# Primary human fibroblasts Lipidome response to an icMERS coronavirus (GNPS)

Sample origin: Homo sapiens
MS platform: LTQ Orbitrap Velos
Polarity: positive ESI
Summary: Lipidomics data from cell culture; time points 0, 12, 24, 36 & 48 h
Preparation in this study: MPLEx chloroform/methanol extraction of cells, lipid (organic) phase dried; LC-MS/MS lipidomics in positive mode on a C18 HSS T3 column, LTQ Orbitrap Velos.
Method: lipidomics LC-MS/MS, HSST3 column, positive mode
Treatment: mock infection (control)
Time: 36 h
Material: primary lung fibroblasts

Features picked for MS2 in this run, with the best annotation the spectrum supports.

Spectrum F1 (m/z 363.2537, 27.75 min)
strong (>30%): 149.0234 [C8H5O3+]
medium (5-30%): 95.0858 [C7H11+] 97.1013 [C7H13+] 109.1014 [C8H13+] 111.1169 [C8H15+] 121.1012 [C9H13+] 123.1169 [C9H15+] 137.0960 [C9H13O+] 137.1324 [C10H17+] 151.1478 [C11H19+] 153.0909 [C9H13O2+] 163.1481 [C12H19+] 251.0465 345.3167
Result: C22H35O4+; most likely C22H34O4 as [M+H]+. No structure assigned. Class: Benzene and substituted derivatives.

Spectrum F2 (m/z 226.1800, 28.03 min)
strong (>30%): 173.1325 [C13H17+ (loss of 2 H2O + NH3)] 226.1800 [precursor]
medium (5-30%): 95.0857 [C7H11+] 107.0856 [C8H11+] 131.0856 [C10H11+ (loss of C3H13NO2)] 163.1482 [C12H19+ (loss of CH5NO2)] 180.1747 [C12H22N+ (loss of CH2O2)] 181.1586 [C12H21O+ (loss of CH3NO)] 191.1431 [C13H19O+ (loss of H2O + NH3)] 198.1852 [C12H24NO+ (loss of CO)] 208.1696 [C13H22NO+ (loss of H2O)] 209.1535 [C13H21O2+ (loss of NH3)]
weak (<5%): 149.1325 [C11H17+ (loss of C2H7NO2)] 167.1542
Result: The ion is C13H24NO2+.

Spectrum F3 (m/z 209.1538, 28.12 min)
strong (>30%): 209.1536 [precursor]
medium (5-30%): 95.0857 [C7H11+] 107.0856 [C8H11+] 109.1013 [C8H13+] 131.0856 [C10H11+ (loss of C3H10O2)] 149.1326 [C11H17+ (loss of C2H4O2)] 163.1482 [C12H19+ (loss of CH2O2)] 173.1325 [C13H17+ (loss of 2 H2O)] 191.1431 [C13H19O+ (loss of H2O)]
weak (<5%): 93.0701 [C7H9+] 97.0649 [C6H9O+] 121.1012 [C9H13+ (loss of C4H8O2)] 133.1012 [C10H13+ (loss of C3H8O2)] 147.1169 [C11H15+ (loss of C2H6O2)]
Result: The ion is C13H21O2+.

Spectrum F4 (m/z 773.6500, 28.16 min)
strong (>30%): 184.0733 [C5H15NO4P+]
medium (5-30%): 91.9950 108.0918 185.0771 227.2000 [C14H27O2+] 248.9755 272.9185 392.3831 434.3471 516.4930 544.6675 625.2539 664.6208 748.7345
Result: Fragments are those of a sphingomyelin. Mass fits SM 39:1;O2, C44H89N2O6P, as [M+H]+.

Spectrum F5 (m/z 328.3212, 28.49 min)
strong (>30%): 215.0700 310.3105 [C20H40NO+ (loss of H2O)] 328.3226 [precursor]
medium (5-30%): 97.1012 [C7H13+] 105.0336 137.0232 156.1746 [C10H22N+] 212.2372 [C14H30N+] 216.0734 282.3155 [C19H40N+ (loss of CH2O2)] 300.3260 [C19H42NO+ (loss of CO)] 311.2943 [C20H39O2+ (loss of NH3)]
weak (<5%): 138.0267 267.2682 [C18H35O+ (loss of C2H7NO)]
Result: C20H42NO2+; most likely C20H41NO2 as [M+H]+. No structure assigned.

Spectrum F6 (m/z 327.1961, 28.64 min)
strong (>30%): 215.0700 [C13H11O3+] 327.1955 [precursor]
medium (5-30%): 105.0336 [C7H5O+] 137.0233 [C7H5O3+]
weak (<5%): 249.1483 [C15H21O3+ (loss of C6H6)]
Result: Octabenzone, CCCCCCCCOc1ccc(C(=O)c2ccccc2)c(O)c1 or a close isomer (C21H26O3, [M+H]+). Class: Benzene and substituted derivatives.
Possible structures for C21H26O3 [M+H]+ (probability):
  Octabenzone, CCCCCCCCOc1ccc(C(=O)c2ccccc2)c(O)c1 0.47
  not listed 0.53

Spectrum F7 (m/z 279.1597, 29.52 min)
strong (>30%): 149.0232 [C8H5O3+]
medium (5-30%): 95.0856 [C7H11+] 97.1013 [C7H13+] 107.0853 [C8H11+] 109.1012 [C8H13+] 111.0801 [C7H11O+] 111.1169 [C8H15+] 121.1009 [C9H13+] 123.1167 [C9H15+] 135.1164 [C10H15+] 149.1328 [C11H17+] 177.1633 [C13H21+] 261.2572
weak (<5%): 261.2194
Result: C16H23O4+; most likely C16H22O4 as [M+H]+. No structure assigned. Class: Benzene and substituted derivatives.
Possible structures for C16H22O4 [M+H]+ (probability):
  Dibutyl phthalate, CCCCOC(=O)c1ccccc1C(=O)OCCCC 0.15
  Diisobutyl phthalate, CC(C)COC(=O)c1ccccc1C(=O)OCC(C)C 0.09
  MEHP, CCCCC(CC)COC(=O)c1ccccc1C(=O)O 0.05
  not listed 0.71

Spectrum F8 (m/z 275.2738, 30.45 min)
strong (>30%): 275.2733 [precursor]
medium (5-30%): 109.1012 [C8H13+] 121.1012 [C9H13+] 135.1168 [C10H15+] 149.1324 [C11H17+] 163.1481 [C12H19+] 177.1637 [C13H21+ (loss of C7H14)]
weak (<5%): 93.0700 [C7H9+] 95.0856 [C7H11+] 107.0855 [C8H11+] 123.1169 [C9H15+] 191.1793 [C14H23+ (loss of C6H12)] 205.1949 [C15H25+ (loss of C5H10)] 219.2107 [C16H27+ (loss of C4H8)]
Result: The ion is C20H35+. Class: Unsaturated hydrocarbons.

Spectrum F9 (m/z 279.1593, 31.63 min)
strong (>30%): 149.0233 [C8H5O3+] 261.2574
medium (5-30%): 95.0856 [C7H11+] 97.1012 [C7H13+] 107.0855 [C8H11+] 109.1012 [C8H13+] 111.1168 [C8H15+] 121.1011 [C9H13+] 123.1168 [C9H15+] 135.1167 [C10H15+] 149.1326 [C11H17+] 163.1481 [C12H19+] 177.1635 [C13H21+] 261.2207
Result: C16H23O4+; most likely C16H22O4 as [M+H]+. No structure assigned. Class: Benzene and substituted derivatives.
Possible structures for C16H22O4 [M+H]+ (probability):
  Dibutyl phthalate, CCCCOC(=O)c1ccccc1C(=O)OCCCC 0.15
  Diisobutyl phthalate, CC(C)COC(=O)c1ccccc1C(=O)OCC(C)C 0.09
  MEHP, CCCCC(CC)COC(=O)c1ccccc1C(=O)O 0.05
  not listed 0.71

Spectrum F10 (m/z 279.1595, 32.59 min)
strong (>30%): 149.0232 [C8H5O3+]
weak (<5%): 109.1010 [C8H13+] 121.1020 [C9H13+] 123.1161 [C9H15+]
Result: C16H22O4, [M+H]+: Dibutyl phthalate or an isomer (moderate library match). CCCCOC(=O)c1ccccc1C(=O)OCCCC

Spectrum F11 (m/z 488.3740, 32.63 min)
strong (>30%): 195.1376 [C12H19O2+] 205.1581 [C14H21O+] 233.1533 [C15H21O2+] 251.1639 [C15H23O3+]
medium (5-30%): 109.1010 [C8H13+] 135.0804 [C9H11O+] 149.1319 [C11H17+] 163.1479 [C12H19+] 165.1635 [C12H21+] 191.1433 [C13H19O+] 207.1745 [C14H23O+] 209.1535 [C13H21O2+] 215.1420 [C15H19O+] 345.2063 [C21H29O4+]
Result: C30H50NO4+; most likely C30H46O4 as [M+NH4]+. No structure assigned.

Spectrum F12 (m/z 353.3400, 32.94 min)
strong (>30%): 95.0855 [C7H11+] 97.1012 [C7H13+] 109.1011 [C8H13+] 111.1168 [C8H15+] 114.0549 123.1168 [C9H15+] 125.0959 [C8H13O+] 149.1322 [C11H17+] 151.1479 [C11H19+] 353.3440 [precursor]
medium (5-30%): 107.0855 [C8H11+] 121.1011 [C9H13+] 137.1322 [C10H17+] 191.1790 [C14H23+]
Result: C23H45O2+; most likely C23H44O2 as [M+H]+. No structure assigned.

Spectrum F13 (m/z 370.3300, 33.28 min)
strong (>30%): 324.3260 [C21H42NO+ (loss of CH2O2)]
medium (5-30%): 95.0856 [C7H11+] 97.1013 [C7H13+] 109.1012 [C8H13+] 370.3329 [precursor]
weak (<5%): 111.1169 [C8H15+] 123.1169 137.1323 328.3206 [C20H42NO2+ (loss of C2H2O)] 334.3105 340.3570 352.3224 [C22H42NO2+ (loss of H2O)]
Result: C22H44NO3+; most likely C22H43NO3 as [M+H]+. No structure assigned.
Possible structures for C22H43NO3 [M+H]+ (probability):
  2-acetamidoicosanoic acid, CCCCCCCCCCCCCCCCCCC(NC(C)=O)C(=O)O 0.16
  CCCCCCCCCCCCCCCCCN1CC(O)CC1C(=O)O 0.05
  not listed 0.79

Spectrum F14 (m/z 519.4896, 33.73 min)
strong (>30%): 210.1853 [C13H24NO+] 227.2119 [C13H27N2O+]
medium (5-30%): 502.4624 [C33H60NO2+ (loss of NH3)]
weak (<5%): 519.4877 [precursor]
Result: The ion is C33H63N2O2+.

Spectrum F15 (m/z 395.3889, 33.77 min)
strong (>30%): 95.0857 [C7H11+] 97.1013 [C7H13+] 109.1013 [C8H13+] 111.1169 [C8H15+] 123.1169 [C9H15+] 137.1324 [C10H17+] 151.1480 [C11H19+]
medium (5-30%): 107.0856 [C8H11+] 121.1012 [C9H13+] 125.1326 [C9H17+] 135.1168 [C10H15+] 149.1325 [C11H17+] 165.1637 [C12H21+] 191.1792 [C14H23+]
Result: C26H51O2+; most likely C26H50O2 as [M+H]+. No structure assigned.

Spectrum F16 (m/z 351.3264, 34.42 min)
strong (>30%): 95.0857 [C7H11+] 97.1013 [C7H13+] 109.1013 [C8H13+] 111.1170 [C8H15+] 123.1169 [C9H15+] 137.1325 [C10H17+] 151.1482 [C11H19+] 183.1379 [C11H19O2+] 333.3154 [C23H41O+ (loss of H2O)] 351.3254 [precursor]
medium (5-30%): 113.0598 [C6H9O2+] 165.1274 [C11H17O+] 165.1638 [C12H21+] 179.1794 [C13H23+]
Result: The ion is C23H43O2+.

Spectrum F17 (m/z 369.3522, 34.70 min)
strong (>30%): 369.3517 [precursor]
medium (5-30%): 95.0855 [C7H11+] 109.1012 [C8H13+] 135.1167 [C10H15+] 147.1167 [C11H15+] 149.1322 [C11H17+] 161.1323 [C12H17+] 175.1478 [C13H19+] 189.1634 [C14H21+] 243.2103 [C18H27+] 259.2418 [C19H31+]
weak (<5%): 215.1789 [C16H23+] 287.2731 [C21H35+ (loss of C6H10)] 324.3257
Result: The ion is C27H45+. Class: Steroids and steroid derivatives.

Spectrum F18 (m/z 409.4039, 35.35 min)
strong (>30%): 95.0855 [C7H11+] 97.1012 [C7H13+] 109.1012 [C8H13+] 111.1168 [C8H15+] 123.1168 [C9H15+] 137.1322 [C10H17+] 151.1478 [C11H19+]
medium (5-30%): 114.0913 121.1011 [C9H13+] 125.1323 [C9H17+] 143.0814 149.1321 [C11H17+] 165.1638 [C12H21+] 171.1489
Result: C27H53O2+; most likely C27H52O2 as [M+H]+. No structure assigned.

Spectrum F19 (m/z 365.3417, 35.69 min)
strong (>30%): 95.0856 [C7H11+] 97.1012 [C7H13+] 109.1012 [C8H13+] 113.0597 [C6H9O2+] 123.0803 [C8H11O+] 123.1168 [C9H15+] 137.0960 [C9H13O+] 137.1323 [C10H17+] 151.1479 [C11H19+] 155.1065 [C9H15O2+] 365.3373 [precursor]
medium (5-30%): 111.1168 [C8H15+] 127.0752 [C7H11O2+] 165.1636 [C12H21+]
Result: The ion is C24H45O2+.

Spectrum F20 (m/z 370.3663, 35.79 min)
strong (>30%): 352.3574 [C23H46NO+ (loss of H2O)] 370.3690 [precursor]
medium (5-30%): 314.3415 [C20H44NO+ (loss of C3H4O)] 324.3263 [C21H42NO+ (loss of C2H6O)]
weak (<5%): 95.0856 [C7H11+] 97.1012 109.1013 110.0963 118.0500 123.1169 325.3298 340.3572 [C22H46NO+ (loss of CH2O)]
Result: Formula only (level 4): C23H47NO2, [M+H]+.

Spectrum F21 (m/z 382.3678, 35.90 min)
strong (>30%): 322.3467 [C22H44N+ (loss of C2H4O2)] 323.3307 [C22H43O+ (loss of C2H5NO)] 382.3704 [precursor]
medium (5-30%): 282.3154 [C19H40N+] 340.3568 [C22H46NO+ (loss of C2H2O)] 354.3723 [C23H48NO+ (loss of CO)] 364.3564 [C24H46NO+ (loss of H2O)]
weak (<5%): 95.0858 97.1014 109.1011 113.0598 123.1169 200.2370 352.3574 [C23H46NO+ (loss of CH2O)]
Result: C24H48NO2+; most likely C24H47NO2 as [M+H]+. No structure assigned.

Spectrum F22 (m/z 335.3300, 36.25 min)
strong (>30%): 335.3306 [precursor]
medium (5-30%): 95.0856 [C7H11+] 97.0648 [C6H9O+] 97.1012 [C7H13+] 109.1011 [C8H13+] 111.1168 [C8H15+] 121.1011 [C9H13+] 123.1168 [C9H15+] 125.0959 [C8H13O+] 137.1323 [C10H17+] 149.1322 [C11H17+] 167.1428 [C11H19O+] 191.1791 [C14H23+] 317.3202 [C23H41+ (loss of H2O)]
Result: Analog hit: Lactobacillic acid | CCCCCCC1CC1CCCCCCCCCC(=O)O | [M+H-H2O]+ | delta +56.0626 | +C4H8. Ion formula C23H43O+. The scaffold is a hypothesis.

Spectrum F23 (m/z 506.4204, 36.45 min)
strong (>30%): 340.3571 [C22H46NO+] 506.4198 [precursor]
medium (5-30%): 193.0855 [C11H13O3+]
weak (<5%): 107.0490 [C7H7O+] 173.9506 227.1999 358.3675 488.9484
Result: Best formula C31H55NO4 as [M+H]+; not identified further.

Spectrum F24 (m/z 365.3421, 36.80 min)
strong (>30%): 95.0856 [C7H11+] 97.1013 [C7H13+] 109.1013 [C8H13+] 113.0598 [C6H9O2+] 123.0805 [C8H11O+] 123.1169 [C9H15+] 127.0754 [C7H11O2+] 137.0961 [C9H13O+] 137.1325 [C10H17+] 151.1481 [C11H19+] 155.1066 [C9H15O2+] 165.1637 [C12H21+] 365.3407 [precursor]
medium (5-30%): 347.3305 [C24H43O+ (loss of H2O)]
Result: The ion is C24H45O2+.

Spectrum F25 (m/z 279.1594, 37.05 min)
strong (>30%): 149.0232 [C8H5O3+]
weak (<5%): 95.0855 [C7H11+] 109.1014 [C8H13+] 121.1008 [C9H13+] 123.0805 [C8H11O+] 123.1168 [C9H15+] 135.1165 [C10H15+] 137.0960 [C9H13O+] 261.1477 261.2198
Result: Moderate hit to Dibutyl phthalate, CCCCOC(=O)c1ccccc1C(=O)OCCCC; C16H22O4 as [M+H]+. The formula is firmer than the structure.

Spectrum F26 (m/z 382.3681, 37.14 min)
strong (>30%): 323.3305 [C22H43O+ (loss of C2H5NO)]
medium (5-30%): 354.3726 [C23H48NO+ (loss of CO)]
weak (<5%): 95.0855 97.1012 109.1011 364.3593 [C24H46NO+ (loss of H2O)]
Result: C24H48NO2+; most likely C24H47NO2 as [M+H]+. No structure assigned.

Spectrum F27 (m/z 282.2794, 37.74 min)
strong (>30%): 282.2790 [precursor]
medium (5-30%): 95.0856 [C7H11+] 97.1012 [C7H13+] 109.1012 [C8H13+] 111.1168 [C8H15+] 114.0913 [C6H12NO+] 121.1011 [C9H13+] 128.1069 [C7H14NO+] 135.1167 [C10H15+] 142.1225 [C8H16NO+] 149.1323 [C11H17+] 163.1480 247.2416 [C18H31+ (loss of H2O + NH3)] 265.2523 [C18H33O+ (loss of NH3)]
Result: FA 18:1 amide, C18H35NO, [M+H]+ (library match). (fatty acid amide)

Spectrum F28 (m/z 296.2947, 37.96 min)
strong (>30%): 296.2947 [precursor]
medium (5-30%): 95.0856 [C7H11+] 97.1012 [C7H13+] 109.1012 [C8H13+] 111.1169 [C8H15+] 114.0914 [C6H12NO+] 121.1011 [C9H13+] 128.1069 [C7H14NO+] 135.1167 [C10H15+] 142.1226 [C8H16NO+] 149.1323 [C11H17+] 163.1480 261.2575 [C19H33+ (loss of H2O + NH3)] 279.2679 [C19H35O+ (loss of NH3)]
Result: The ion is C19H38NO+.

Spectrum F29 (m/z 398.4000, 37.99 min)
strong (>30%): 368.3884 [C24H50NO+ (loss of CH2O)] 380.3876 [C25H50NO+ (loss of H2O)] 398.4008 [precursor]
medium (5-30%): 111.0441 128.0705 324.3266 [C21H42NO+ (loss of C4H10O)] 338.3410 [C22H44NO+ (loss of C3H8O)] 350.3785 [C24H48N+ (loss of CH4O2)] 352.3225
weak (<5%): 129.0546 130.0859 [C6H12NO2+] 142.0853 213.0546 356.3517 [C22H46NO2+ (loss of C3H6)]
Result: Best ion formula, uncertain: C25H52NO2+.

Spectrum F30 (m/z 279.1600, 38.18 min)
strong (>30%): 149.0231 [C8H5O3+]
medium (5-30%): 95.0855 [C7H11+] 97.1011 [C7H13+] 109.1010 [C8H13+] 121.1010 [C9H13+] 123.1167 [C9H15+] 261.2571
weak (<5%): 97.0647 [C6H9O+] 111.1169 123.0800 135.1168 [C10H15+] 137.1322 149.1326 261.2199
Result: C16H23O4+; most likely C16H22O4 as [M+H]+. No structure assigned. Class: Benzene and substituted derivatives.
Possible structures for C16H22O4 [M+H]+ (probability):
  Dibutyl phthalate, CCCCOC(=O)c1ccccc1C(=O)OCCCC 0.15
  Diisobutyl phthalate, CC(C)COC(=O)c1ccccc1C(=O)OCC(C)C 0.09
  MEHP, CCCCC(CC)COC(=O)c1ccccc1C(=O)O 0.05
  not listed 0.71

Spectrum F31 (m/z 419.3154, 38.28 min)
strong (>30%): 149.0232 [C8H5O3+]
weak (<5%): 95.0856 109.1011 [C8H13+] 123.1163 [C9H15+] 167.0338 293.2297 401.3779
Result: C26H43O4+; most likely C26H42O4 as [M+H]+. No structure assigned. Class: Benzene and substituted derivatives.
Possible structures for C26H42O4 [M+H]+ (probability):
  Diisononyl phthalate, CC(C)CCCCCCOC(=O)c1ccccc1C(=O)OCCCCCCC(C)C 0.30
  Octyl decyl phthalate, CCCCCCCCCCOC(=O)c1ccccc1C(=O)OCCCCCCCC 0.03
  Dinonyl phthalate, CCCCCCCCCOC(=O)c1ccccc1C(=O)OCCCCCCCCC 0.03
  not listed 0.64

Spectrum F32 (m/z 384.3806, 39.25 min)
strong (>30%): 384.3832 [precursor]
medium (5-30%): 100.1121 [C6H14N+] 323.3303 [C22H43O+ (loss of C2H7NO)] 338.3776 [C23H48N+ (loss of CH2O2)]
weak (<5%): 95.0853 97.1013 298.3105 [C19H40NO+ (loss of C5H10O)] 324.3241 [C21H42NO+ (loss of C3H8O)] 324.3610 325.3100 [C21H41O2+ (loss of C3H9N)] 328.3563 354.3706 [C23H48NO+ (loss of CH2O)] 366.3719 [C24H48NO+ (loss of H2O)]
Result: C24H50NO2+; most likely C24H49NO2 as [M+H]+. No structure assigned.

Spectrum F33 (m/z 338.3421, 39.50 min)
strong (>30%): 338.3412 [precursor]
medium (5-30%): 97.1012 [C7H13+] 303.3044 [C22H39+ (loss of H2O + NH3)] 321.3150 [C22H41O+ (loss of NH3)]
weak (<5%): 95.0856 [C7H11+] 100.0757 [C5H10NO+] 109.1012 [C8H13+] 111.1168 [C8H15+] 114.0913 [C6H12NO+] 121.1011 [C9H13+] 128.1069 [C7H14NO+] 135.1167 [C10H15+] 149.1323 [C11H17+] 163.1480 [C12H19+]
Result: C22H44NO+; most likely C22H43NO as [M+H]+. No structure assigned. Class: Fatty Acyls.
